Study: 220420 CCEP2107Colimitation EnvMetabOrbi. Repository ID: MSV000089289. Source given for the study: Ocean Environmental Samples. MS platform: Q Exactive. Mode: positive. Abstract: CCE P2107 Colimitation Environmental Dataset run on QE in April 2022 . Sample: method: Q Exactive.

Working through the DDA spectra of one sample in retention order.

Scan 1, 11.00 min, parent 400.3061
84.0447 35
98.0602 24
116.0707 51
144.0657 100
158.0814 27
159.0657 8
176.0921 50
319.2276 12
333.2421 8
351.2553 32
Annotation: Likely formula C22H41NO5 ([M+H]+, ion C22H42NO5+). Likely class: Carboxylic acids and derivatives. Confidence 0.97.
Peaks: m/z 333.2421 C21H33O3+; m/z 319.2276 C20H31O3+; m/z 176.0921 C7H14NO4+; m/z 159.0657 C7H11O4+; m/z 158.0814 C7H12NO3+; m/z 144.0657 C6H10NO3+; m/z 116.0707 C5H10NO2+; m/z 98.0602 C5H8NO+; m/z 84.0447 C4H6NO+

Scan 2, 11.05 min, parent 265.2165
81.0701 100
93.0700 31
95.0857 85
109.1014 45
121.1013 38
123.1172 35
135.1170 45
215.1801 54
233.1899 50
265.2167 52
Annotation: Composition C17H29O2+; not identified further. Likely class: Fatty Acyls. Confidence 1.00.
Peaks: m/z 265.2167 precursor; m/z 233.1899 C16H25O+; m/z 215.1801 C16H23+; m/z 135.1170 C10H15+; m/z 123.1172 C9H15+; m/z 121.1013 C9H13+; m/z 109.1014 C8H13+; m/z 95.0857 C7H11+; m/z 93.0700 C7H9+; m/z 81.0701 C6H9+

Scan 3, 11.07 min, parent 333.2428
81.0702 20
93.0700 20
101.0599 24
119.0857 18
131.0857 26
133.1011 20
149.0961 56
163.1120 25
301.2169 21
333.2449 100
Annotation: Unassigned.

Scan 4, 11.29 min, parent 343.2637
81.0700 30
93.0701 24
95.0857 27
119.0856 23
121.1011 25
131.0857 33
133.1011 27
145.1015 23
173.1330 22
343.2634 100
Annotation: Composition C23H35O2+; not identified further. Likely class: Fatty Acyls. Confidence 1.00.
Peaks: m/z 343.2634 precursor; m/z 173.1330 C13H17+; m/z 145.1015 C11H13+; m/z 133.1011 C10H13+; m/z 131.0857 C10H11+; m/z 121.1011 C9H13+; m/z 119.0856 C9H11+; m/z 95.0857 C7H11+; m/z 93.0701 C7H9+; m/z 81.0700 C6H9+

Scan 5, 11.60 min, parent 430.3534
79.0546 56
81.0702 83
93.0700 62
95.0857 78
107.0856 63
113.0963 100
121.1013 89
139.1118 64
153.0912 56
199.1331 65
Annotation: Level 4: C24H48NO5+.
Peaks: m/z 199.1331 C11H19O3+; m/z 153.0912 C9H13O2+; m/z 139.1118 C9H15O+; m/z 121.1013 C9H13+; m/z 113.0963 C7H13O+; m/z 107.0856 C8H11+; m/z 95.0857 C7H11+; m/z 93.0700 C7H9+; m/z 81.0702 C6H9+; m/z 79.0546 C6H7+
